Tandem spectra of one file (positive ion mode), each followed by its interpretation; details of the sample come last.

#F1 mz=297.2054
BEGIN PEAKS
109.101/8 [C8H13+]
119.086/10 [C9H11+]
121.101/6 [C9H13+]
123.081/7 [C8H11O+]
127.076/10 [C7H11O2+]
133.101/9 [C10H13+]
145.101/13 [C11H13+]
151.112/7 [C10H15O+]
159.117/19 [C12H15+]
163.148/9 [C12H19+]
173.133/14
175.148/100 [C13H19+]
204.933/6
215.180/93 [C16H23+ loss of CH6O4]
232.928/24
233.190/49 [C16H25O+ loss of CH2O2 + H2O]
243.175/8 [C17H23O+ loss of 3 H2O]
250.938/12
251.200/8 [C16H27O2+ loss of CH2O2]
261.185/22 [C17H25O2+ loss of 2 H2O]
279.195/25 [C17H27O3+ loss of H2O]
297.205/6 [C17H29O4+ (precursor)]
END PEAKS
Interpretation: The ion is C17H29O4+. Estimated probability 0.99. RT 4.3 min.

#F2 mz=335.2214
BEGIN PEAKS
81.070/4 [C6H9+]
109.101/9 [C8H13+]
121.101/7 [C9H13+]
123.117/9 [C9H15+]
147.117/8 [C11H15+]
169.123/5 [C10H17O2+]
173.097/19 [C12H13O+]
173.133/3
175.112/7 [C12H15O+]
189.127/4
193.122/3
197.132/4
207.138/5 [C13H19O2+]
215.143/8 [C15H19O+]
219.102/39 [C13H15O3+]
243.211/9 [C18H27+ loss of C2H4O4]
253.194/8 [C19H25+ loss of CH6O4]
271.206/100 [C19H27O+ loss of CH2O2 + H2O]
289.216/67 [C19H29O2+ loss of CH2O2]
299.200/5 [C20H27O2+ loss of 2 H2O]
317.210/7
335.220/20 [C20H31O4+ (precursor)]
END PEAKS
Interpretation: Ion C20H31O4+, likely [M+H]+ of C20H30O4; structure open. Estimated probability 0.87. RT 4.3 min.

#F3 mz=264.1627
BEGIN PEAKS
116.053/27 [C5H10NS+]
134.063/4 [C5H12NOS+]
172.116/40 [C9H18NS+ loss of C3H8O3]
190.126/100 [C9H20NOS+ loss of C3H6O2]
246.153/8 [C12H24NO2S+ loss of H2O]
264.162/20 [C12H26NO3S+ (precursor)]
END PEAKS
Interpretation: Tentative composition C12H26NO3S+. Estimated probability 0.68. RT 4.4 min.

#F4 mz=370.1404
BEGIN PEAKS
124.087/16 [C6H10N3+]
185.071/15 [C11H9N2O+]
213.066/18 [C12H9N2O2+]
229.062/3
256.072/27 [C13H10N3O3+]
278.129/14 [C17H16N3O+ loss of C2H4O4]
306.123/26 [C18H16N3O2+ loss of CH2O2 + H2O]
324.134/100 [C18H18N3O3+ loss of CH2O2]
352.130/50 [C19H18N3O4+ loss of H2O]
370.139/16 [C19H20N3O5+ (precursor)]
END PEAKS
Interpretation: Ion C19H20N3O5+, likely [M+H]+ of C19H19N3O5; structure open. Estimated probability 0.95. RT 4.4 min.

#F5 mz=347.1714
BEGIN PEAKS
87.081/12 [C5H11O+]
173.071/39 [C10H9N2O+]
191.081/5 [C10H11N2O2+]
202.098/3
219.077/100 [C11H11N2O3+]
230.092/10 [C12H12N3O2+]
231.076/19 [C12H11N2O3+]
244.072/39 [C12H10N3O3+]
304.165/7 [C16H22N3O3+ loss of HNCO]
305.149/7 [C16H21N2O4+ loss of CH2N2]
330.144/16 [C17H20N3O4+ loss of NH3]
END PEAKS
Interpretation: Tentative composition C17H23N4O4+. Estimated probability 0.64. RT 4.4 min.

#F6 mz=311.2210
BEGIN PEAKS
81.070/10 [C6H9+]
93.070/8 [C7H9+]
95.086/9 [C7H11+]
99.080/16 [C6H11O+]
107.086/8 [C8H11+]
111.080/6 [C7H11O+]
123.080/11 [C8H11O+]
145.101/11 [C11H13+]
149.133/7 [C11H17+]
153.127/14 [C10H17O+]
159.117/9 [C12H15+]
177.127/12 [C12H17O+]
179.143/18 [C12H19O+]
195.138/15 [C12H19O2+]
229.196/7
237.149/7 [C14H21O3+ loss of C4H10O]
237.222/11
247.206/42 [C17H27O+ loss of CH2O2 + H2O]
265.217/23 [C17H29O2+ loss of CH2O2]
275.200/29 [C18H27O2+ loss of 2 H2O]
293.211/100 [C18H29O3+ loss of H2O]
311.220/29 [C18H31O4+ (precursor)]
END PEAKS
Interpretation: Level 3: related to FA 18:2;O, with +O -H2 (+13.9793 Da). So [M+H]+ of C18H30O4. Treat the relationship as a lead only. RT 4.4 min.

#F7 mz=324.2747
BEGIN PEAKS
82.887/4
115.112/57 [C7H15O+]
117.091/35 [C6H13O2+]
132.095/3
173.133/5 [C13H17+]
173.154/100 [C10H21O2+]
174.136/7
260.210/4
260.791/3
307.247/47 [C16H35O5+ loss of NH3]
313.029/4
END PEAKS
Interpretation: Ion C16H38NO5+, likely [M+NH4]+ of C16H34O5; structure open. Likely class: Organooxygen compounds. Estimated probability 0.98. RT 4.5 min.
Possible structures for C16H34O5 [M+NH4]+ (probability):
- CCCCOCC(C)OCC(C)OCC(C)OCC(C)O, p=0.45
- 3-[3-[3-(3-butoxypropoxy)propoxy]propoxy]propan-1-ol, CCCCOCCCOCCCOCCCOCCCO, p=0.16
- 2-[2-[2-(2-butoxypropoxy)propoxy]propoxy]propan-1-ol, CCCCOC(C)COC(C)COC(C)COC(C)CO, p=0.04
- something else, p=0.35

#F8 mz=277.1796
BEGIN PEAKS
81.070/2
119.086/2
121.101/2
145.101/7 [C11H13+]
149.023/19 [C8H5O3+]
157.049/6
175.075/2
179.107/9 [C11H15O2+ loss of C6H10O]
231.174/2
235.169/58 [C15H23O2+ loss of C2H2O]
235.192/2
259.133/8
259.167/3
277.179/100 [C17H25O3+ (precursor)]
END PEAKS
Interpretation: The ion is C17H25O3+. Estimated probability 0.99. RT 4.5 min.

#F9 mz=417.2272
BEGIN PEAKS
95.086/7 [C7H11+]
107.085/6 [C8H11+]
121.101/13 [C9H13+]
135.117/5 [C10H15+]
145.102/5 [C11H13+]
147.117/8 [C11H15+]
159.117/7 [C12H15+]
161.133/5 [C12H17+]
167.107/5 [C10H15O2+]
171.117/5 [C13H15+]
173.133/28 [C13H17+]
217.123/8 [C14H17O2+]
245.118/5 [C15H17O3+]
271.133/5 [C17H19O3+]
279.210/9 [C21H27+]
307.205/22 [C22H27O+]
325.216/28 [C22H29O2+ loss of C2H4O4]
335.201/7 [C23H27O2+ loss of CH6O4]
353.211/100 [C23H29O3+ loss of CH2O2 + H2O]
371.222/17 [C23H31O4+ loss of CH2O2]
381.206/7 [C24H29O4+ loss of 2 H2O]
399.217/7 [C24H31O5+ loss of H2O]
END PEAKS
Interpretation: The ion is C24H33O6+. Estimated probability 1.00. RT 4.5 min.

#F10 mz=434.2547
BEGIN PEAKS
95.086/5 [C7H11+]
107.086/4 [C8H11+]
121.101/6 [C9H13+]
147.117/4 [C11H15+]
159.117/4 [C12H15+]
171.117/4
173.133/14 [C13H17+]
217.123/6 [C14H17O2+]
271.133/4
279.210/5 [C21H27+]
297.149/4
307.205/12 [C22H27O+]
325.216/22 [C22H29O2+]
335.201/5 [C23H27O2+ loss of CH9NO4]
353.211/100 [C23H29O3+ loss of CH7NO3]
363.194/4 [C24H27O3+ loss of H9NO3]
371.222/19 [C23H31O4+ loss of CH5NO2]
381.206/10 [C24H29O4+ loss of 2 H2O + NH3]
399.217/21 [C24H31O5+ loss of H2O + NH3]
417.228/22 [C24H33O6+ loss of NH3]
END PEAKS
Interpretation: Ion C24H36NO6+, likely [M+NH4]+ of C24H32O6; structure open. Estimated probability 0.99. RT 4.5 min.
Possible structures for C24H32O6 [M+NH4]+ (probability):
- Okilactomycin, C=C1C(=O)C2(C)C(=O)OC34CC(C)C(C(=O)O)=CC3CCCC(C)CC(C)C1OC24, p=0.10
- something else, p=0.90

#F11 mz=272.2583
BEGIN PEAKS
85.101/1 [C6H13+]
86.060/1
100.076/2 [C5H10NO+]
104.071/16 [C4H10NO2+]
109.101/1 [C8H13+]
191.180/1 [C14H23+ loss of C2H11NO2]
195.138/2
199.096/3
219.175/1
237.185/3
254.248/12 [C16H32NO+ loss of H2O]
255.197/1
255.252/1
272.259/100 [C16H34NO2+ (precursor)]
END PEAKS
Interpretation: Ion C16H34NO2+, likely [M+H]+ of C16H33NO2; structure open. Estimated probability 0.76. RT 4.5 min.

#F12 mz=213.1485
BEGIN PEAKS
81.070/22 [C6H9+]
83.086/15 [C6H11+]
93.070/17 [C7H9+]
95.085/26 [C7H11+]
107.086/32 [C8H11+]
109.065/9 [C7H9O+]
109.101/13 [C8H13+]
111.044/100 [C6H7O2+]
111.080/18 [C7H11O+]
121.101/38 [C9H13+ loss of C3H8O3]
125.060/39 [C7H9O2+ loss of C5H12O]
127.075/7 [C7H11O2+ loss of C5H10O]
135.080/19 [C9H11O+ loss of C3H10O2]
135.117/13 [C10H15+ loss of C2H6O3]
137.133/9 [C10H17+ loss of C2H4O3]
139.075/9 [C8H11O2+ loss of C4H10O]
149.133/61 [C11H17+ loss of CH2O2 + H2O]
159.117/68 [C12H15+ loss of 3 H2O]
177.128/83 [C12H17O+ loss of 2 H2O]
177.164/8
195.138/58 [C12H19O2+ loss of H2O]
213.145/10
END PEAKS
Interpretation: Ion C12H21O3+, likely [M+H]+ of C12H20O3; structure open. Estimated probability 0.84. RT 4.5 min.

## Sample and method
Organism: Amycolatopsis
Acquired on: Q-Exactive
Preparation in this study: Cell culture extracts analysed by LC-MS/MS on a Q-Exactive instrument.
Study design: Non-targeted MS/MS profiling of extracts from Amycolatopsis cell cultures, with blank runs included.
Method: Q-Exactive LC-MS/MS
Material: cell culture extract
Title: Amycolatopsis Extracts
MassIVE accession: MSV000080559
